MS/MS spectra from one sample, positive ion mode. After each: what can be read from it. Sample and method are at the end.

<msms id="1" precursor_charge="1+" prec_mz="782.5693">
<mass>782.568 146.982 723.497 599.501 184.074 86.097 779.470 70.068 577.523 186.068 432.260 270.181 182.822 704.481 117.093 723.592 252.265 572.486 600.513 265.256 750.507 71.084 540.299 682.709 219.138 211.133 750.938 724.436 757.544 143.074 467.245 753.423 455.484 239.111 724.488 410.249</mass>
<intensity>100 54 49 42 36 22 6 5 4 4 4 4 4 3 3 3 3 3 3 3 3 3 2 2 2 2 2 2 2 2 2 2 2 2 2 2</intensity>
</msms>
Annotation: [M+Na]+ of PC 34:1, C42H82NO8P. Estimated probability 0.90. Observed at 935 s.
Peaks: 86.097 = C5H12N+; 146.982 = C2H5NaO4P+; 723.497 = C39H73NaO8P+ (loss of C3H9N); 782.568 = C42H82NNaO8P+ precursor

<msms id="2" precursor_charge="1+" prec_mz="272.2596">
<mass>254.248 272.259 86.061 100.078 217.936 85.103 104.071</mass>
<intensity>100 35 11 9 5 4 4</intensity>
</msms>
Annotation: Ion C16H34NO2+, likely [M+H]+ of C16H33NO2; structure open. Estimated probability 0.79. Observed at 827 s.
Candidates for C16H33NO2 [M+H]+, with the chance of each: 0.11 CCCCCCCCCCCCN1CCOC(O)C1 (in silico); 0.89 none of these
Peaks: 86.061 = C4H8NO+; 254.248 = C16H32NO+ (loss of H2O); 272.259 = C16H34NO2+ precursor

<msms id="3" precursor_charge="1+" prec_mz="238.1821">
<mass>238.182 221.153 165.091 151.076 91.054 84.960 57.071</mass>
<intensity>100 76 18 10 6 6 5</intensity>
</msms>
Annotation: Composition C14H24NO2+; not identified further. Estimated probability 0.99. Observed at 890 s.
Peaks: 57.071 = C4H9+; 91.054 = C7H7+; 151.076 = C9H11O2+ (loss of C5H13N); 165.091 = C10H13O2+ (loss of C4H11N); 221.153 = C14H21O2+ (loss of NH3); 238.182 = C14H24NO2+ precursor

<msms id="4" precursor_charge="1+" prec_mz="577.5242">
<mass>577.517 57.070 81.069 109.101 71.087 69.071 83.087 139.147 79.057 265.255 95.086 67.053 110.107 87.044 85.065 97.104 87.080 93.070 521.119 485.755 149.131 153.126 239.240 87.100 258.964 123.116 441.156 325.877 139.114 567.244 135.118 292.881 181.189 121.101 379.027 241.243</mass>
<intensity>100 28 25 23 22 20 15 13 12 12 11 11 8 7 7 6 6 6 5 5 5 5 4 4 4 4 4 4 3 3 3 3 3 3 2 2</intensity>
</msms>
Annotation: Composition C37H69O4+; not identified further. Likely class: Glycerolipids. Estimated probability 1.00. Observed at 922 s.
Peaks: 57.070 = C4H9+; 69.071 = C5H9+; 81.069 = C6H9+; 83.087 = C6H11+; 85.065 = C5H9O+; 87.044 = C4H7O2+; 87.080 = C5H11O+; 93.070 = C7H9+; 95.086 = C7H11+; 109.101 = C8H13+; 121.101 = C9H13+; 123.116 = C9H15+; 135.118 = C10H15+; 265.255 = C18H33O+; 577.517 = C37H69O4+ precursor

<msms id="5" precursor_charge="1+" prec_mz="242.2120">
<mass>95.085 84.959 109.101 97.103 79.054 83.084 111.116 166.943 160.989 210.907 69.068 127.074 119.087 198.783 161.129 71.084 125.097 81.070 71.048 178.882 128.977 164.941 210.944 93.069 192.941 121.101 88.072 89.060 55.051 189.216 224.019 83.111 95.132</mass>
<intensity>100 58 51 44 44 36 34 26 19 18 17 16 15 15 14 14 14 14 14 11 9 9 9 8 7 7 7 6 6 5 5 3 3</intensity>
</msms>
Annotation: Composition C14H28NO2+; not identified further. Estimated probability 0.97. Observed at 846 s.
Peaks: 79.054 = C6H7+; 81.070 = C6H9+; 95.085 = C7H11+; 97.103 = C7H13+; 109.101 = C8H13+; 111.116 = C8H15+; 121.101 = C9H13+; 125.097 = C8H13O+; 127.074 = C7H11O2+

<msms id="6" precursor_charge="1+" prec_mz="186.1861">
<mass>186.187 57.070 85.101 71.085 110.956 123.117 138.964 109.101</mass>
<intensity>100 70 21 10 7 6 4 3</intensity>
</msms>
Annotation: Composition C11H24NO+; not identified further. Estimated probability 1.00. Observed at 932 s.
Peaks: 57.070 = C4H9+; 71.085 = C5H11+; 85.101 = C6H13+; 123.117 = C9H15+ (loss of C2H9NO); 186.187 = C11H24NO+ precursor

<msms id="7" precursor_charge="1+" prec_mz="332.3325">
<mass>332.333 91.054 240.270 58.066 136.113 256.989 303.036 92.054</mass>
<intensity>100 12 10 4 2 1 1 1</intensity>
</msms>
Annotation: Composition C23H42N+; not identified further. Likely class: Benzene and substituted derivatives. Estimated probability 1.00. Observed at 930 s.
Peaks: 58.066 = C3H8N+; 91.054 = C7H7+; 136.113 = C9H14N+; 240.270 = C16H34N+ (loss of C7H8); 332.333 = C23H42N+ precursor

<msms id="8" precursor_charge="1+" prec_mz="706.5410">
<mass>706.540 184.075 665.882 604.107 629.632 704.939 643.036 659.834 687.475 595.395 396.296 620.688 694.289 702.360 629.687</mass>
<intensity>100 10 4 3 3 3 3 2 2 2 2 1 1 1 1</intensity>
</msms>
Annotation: Lipid: PC 30:0 (C38H76NO8P, [M+H]+). Observed at 869 s.

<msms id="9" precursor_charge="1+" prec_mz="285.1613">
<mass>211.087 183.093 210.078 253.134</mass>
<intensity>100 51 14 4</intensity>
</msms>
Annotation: Ion C17H21N2O2+, likely [M+H]+ of C17H20N2O2; structure open. Estimated probability 0.96. Observed at 876 s.
Peaks: 183.093 = C12H11N2+; 211.087 = C13H11N2O+ (loss of C4H10O); 253.134 = C16H17N2O+ (loss of CH4O)

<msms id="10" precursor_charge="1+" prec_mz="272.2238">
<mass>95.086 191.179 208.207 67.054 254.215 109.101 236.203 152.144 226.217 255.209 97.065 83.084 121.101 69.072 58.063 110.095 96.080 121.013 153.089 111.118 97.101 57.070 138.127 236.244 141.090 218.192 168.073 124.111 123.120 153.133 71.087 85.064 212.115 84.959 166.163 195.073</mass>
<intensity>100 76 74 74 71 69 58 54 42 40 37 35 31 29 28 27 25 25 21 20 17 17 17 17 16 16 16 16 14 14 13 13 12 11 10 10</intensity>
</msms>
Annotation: Ion C15H30NO3+, likely [M+H]+ of C15H29NO3; structure open. Estimated probability 0.90. Observed at 882 s.
Peaks: 57.070 = C4H9+; 67.054 = C5H7+; 85.064 = C5H9O+; 95.086 = C7H11+; 96.080 = C6H10N+; 97.065 = C6H9O+; 97.101 = C7H13+; 109.101 = C8H13+; 110.095 = C7H12N+; 111.118 = C8H15+; 121.101 = C9H13+; 124.111 = C8H14N+; 138.127 = C9H16N+; 152.144 = C10H18N+; 191.179 = C14H23+ (loss of CH7NO3); 208.207 = C14H26N+ (loss of CH2O2 + H2O); 218.192 = C15H24N+ (loss of 3 H2O); 226.217 = C14H28NO+ (loss of CH2O2); 236.203 = C15H26NO+ (loss of 2 H2O)

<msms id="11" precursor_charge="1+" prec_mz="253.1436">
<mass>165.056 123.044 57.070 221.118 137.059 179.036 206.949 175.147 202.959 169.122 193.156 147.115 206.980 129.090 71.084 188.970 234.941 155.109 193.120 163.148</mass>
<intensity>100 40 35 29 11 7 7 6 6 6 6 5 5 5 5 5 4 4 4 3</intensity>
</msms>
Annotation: Ion C14H21O4+, likely [M+H]+ of C14H20O4; structure open. Estimated probability 0.93. Observed at 904 s.
Peaks: 57.070 = C4H9+; 123.044 = C7H7O2+; 165.056 = C9H9O3+ (loss of C5H12O); 169.122 = C10H17O2+ (loss of C4H4O2); 175.147 = C13H19+ (loss of CH2O4); 221.118 = C13H17O3+ (loss of CH4O)

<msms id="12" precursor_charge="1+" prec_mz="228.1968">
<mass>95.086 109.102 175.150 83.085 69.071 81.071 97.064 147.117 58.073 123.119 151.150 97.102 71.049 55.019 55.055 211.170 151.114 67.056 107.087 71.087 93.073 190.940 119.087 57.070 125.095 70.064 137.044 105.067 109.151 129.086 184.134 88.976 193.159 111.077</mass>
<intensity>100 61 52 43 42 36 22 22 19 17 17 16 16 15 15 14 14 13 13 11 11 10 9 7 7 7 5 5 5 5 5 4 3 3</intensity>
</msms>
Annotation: Composition C13H26NO2+; not identified further. Likely class: Fatty Acyls. Estimated probability 1.00. Observed at 887 s.
Peaks: 55.019 = C3H3O+; 55.055 = C4H7+; 57.070 = C4H9+; 69.071 = C5H9+; 71.049 = C4H7O+; 71.087 = C5H11+; 81.071 = C6H9+; 83.085 = C6H11+; 95.086 = C7H11+; 97.064 = C6H9O+; 97.102 = C7H13+; 107.087 = C8H11+; 109.102 = C8H13+; 119.087 = C9H11+; 147.117 = C11H15+ (loss of C2H11NO2); 184.134 = C10H18NO2+ (loss of C3H8); 211.170 = C13H23O2+ (loss of NH3)

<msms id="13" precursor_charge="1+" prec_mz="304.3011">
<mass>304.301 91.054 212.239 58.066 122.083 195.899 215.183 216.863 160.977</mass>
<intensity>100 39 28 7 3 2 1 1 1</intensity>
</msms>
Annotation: [M]+ of C21H38N: Benzododecinium, CCCCCCCCCCCC[N+](C)(C)Cc1ccccc1, or an isomer much like it. Likely class: Benzene and substituted derivatives. Estimated probability 0.95. Observed at 865 s.
Candidates for C21H38N [M]+, with the chance of each: 0.95 Benzododecinium, CCCCCCCCCCCC[N+](C)(C)Cc1ccccc1; 0.05 none of these
Peaks: 58.066 = C3H8N+; 91.054 = C7H7+; 212.239 = C14H30N+ (loss of C7H8); 304.301 = C21H38N+ precursor

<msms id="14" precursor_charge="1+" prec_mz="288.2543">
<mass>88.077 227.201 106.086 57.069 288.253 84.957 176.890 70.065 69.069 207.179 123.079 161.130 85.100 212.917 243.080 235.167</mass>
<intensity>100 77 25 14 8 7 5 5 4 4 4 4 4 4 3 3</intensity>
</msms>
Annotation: Formula C16H33NO3, ion [M+H]+. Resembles Lauryl diethanolamide (CCCCCCCCCCCC(=O)N(CCO)CCO) but not peak for peak; possibly an isomer. Chain isomers are possible. Belongs to Lipids and lipid-like molecules / Fatty Acyls. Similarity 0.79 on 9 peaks. Observed at 858 s.
Peaks: 57.069 = C4H9+; 69.069 = C5H9+; 70.065 = C4H8N+; 88.077 = C4H10NO+; 106.086 = C4H12NO2+; 227.201 = C14H27O2+ (loss of C2H7NO); 288.253 = C16H34NO3+ precursor

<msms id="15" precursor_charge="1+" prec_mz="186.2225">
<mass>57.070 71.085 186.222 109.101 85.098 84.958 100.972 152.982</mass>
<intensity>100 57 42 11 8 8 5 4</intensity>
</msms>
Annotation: Composition C12H28N+; not identified further. Likely class: Organonitrogen compounds. Estimated probability 1.00. Observed at 842 s.
Peaks: 57.070 = C4H9+; 71.085 = C5H11+; 186.222 = C12H28N+ precursor

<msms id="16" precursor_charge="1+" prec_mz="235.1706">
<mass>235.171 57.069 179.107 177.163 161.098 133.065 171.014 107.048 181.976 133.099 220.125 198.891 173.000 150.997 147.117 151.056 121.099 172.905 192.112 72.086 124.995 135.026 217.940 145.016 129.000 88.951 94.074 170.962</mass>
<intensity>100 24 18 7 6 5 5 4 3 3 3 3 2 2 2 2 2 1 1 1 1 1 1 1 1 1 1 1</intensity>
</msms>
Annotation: Ion C15H23O2+, likely [M+H]+ of C15H22O2; structure open. Estimated probability 0.94. Observed at 916 s.
Candidates for C15H22O2 [M+H]+, with the chance of each: 0.34 Petasol, C=C(C)C1CC2(C)C(=CC1=O)CCC(O)C2C; 0.06 3,5-Ditert-butyl-4-hydroxybenzaldehyde, CC(C)(C)c1cc(C=O)cc(C(C)(C)C)c1O; 0.60 none of these
Peaks: 57.069 = C4H9+; 107.048 = C7H7O+; 133.065 = C9H9O+; 147.117 = C11H15+ (loss of C4H8O2); 177.163 = C13H21+ (loss of C2H2O2); 179.107 = C11H15O2+ (loss of C4H8); 235.171 = C15H23O2+ precursor

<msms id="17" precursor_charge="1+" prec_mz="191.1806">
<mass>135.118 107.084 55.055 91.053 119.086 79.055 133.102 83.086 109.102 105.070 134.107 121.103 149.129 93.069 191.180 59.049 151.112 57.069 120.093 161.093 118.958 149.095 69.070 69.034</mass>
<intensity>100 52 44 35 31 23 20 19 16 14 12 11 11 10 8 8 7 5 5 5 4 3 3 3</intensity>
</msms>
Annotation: Composition C14H23+; not identified further. Estimated probability 1.00. Observed at 883 s.
Peaks: 55.055 = C4H7+; 57.069 = C4H9+; 79.055 = C6H7+; 83.086 = C6H11+; 93.069 = C7H9+ (loss of C7H14); 105.070 = C8H9+ (loss of C6H14); 109.102 = C8H13+ (loss of C6H10); 119.086 = C9H11+ (loss of C5H12); 133.102 = C10H13+ (loss of C4H10); 135.118 = C10H15+ (loss of C4H8); 191.180 = C14H23+ precursor

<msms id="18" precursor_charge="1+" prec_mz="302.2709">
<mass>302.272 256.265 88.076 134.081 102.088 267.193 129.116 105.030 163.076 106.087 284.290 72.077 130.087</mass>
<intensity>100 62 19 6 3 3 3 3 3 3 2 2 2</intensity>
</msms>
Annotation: Ion C17H36NO3+, likely [M+H]+ of C17H35NO3; structure open. Likely class: Carboxylic acids and derivatives. Estimated probability 0.95. Observed at 902 s.
Peaks: 88.076 = C4H10NO+; 106.087 = C4H12NO2+; 134.081 = C5H12NO3+; 256.265 = C16H34NO+ (loss of CH2O2); 302.272 = C17H36NO3+ precursor

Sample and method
Species: Mus musculus
Instrument: 6545 Q-TOF LC/MS
Study design: Bronchoalveolar lavage fluid from mice with or without induced acute respiratory distress syndrome was analysed by untargeted metabolomics. ARDS mice were treated with engineered extracellular vesicles carrying IL-10 or IL-4, and compared with sham-treated and LPS-only mice and with healthy controls.
Material: bronchoalveolar lavage fluid
Health: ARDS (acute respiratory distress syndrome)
Latitude and longitude as deposited: 40.00 N, 83.02 W
Treatment: LPS, no vesicle treatment
Extract: chloroform-methanol-water (1:3:1)
Dataset: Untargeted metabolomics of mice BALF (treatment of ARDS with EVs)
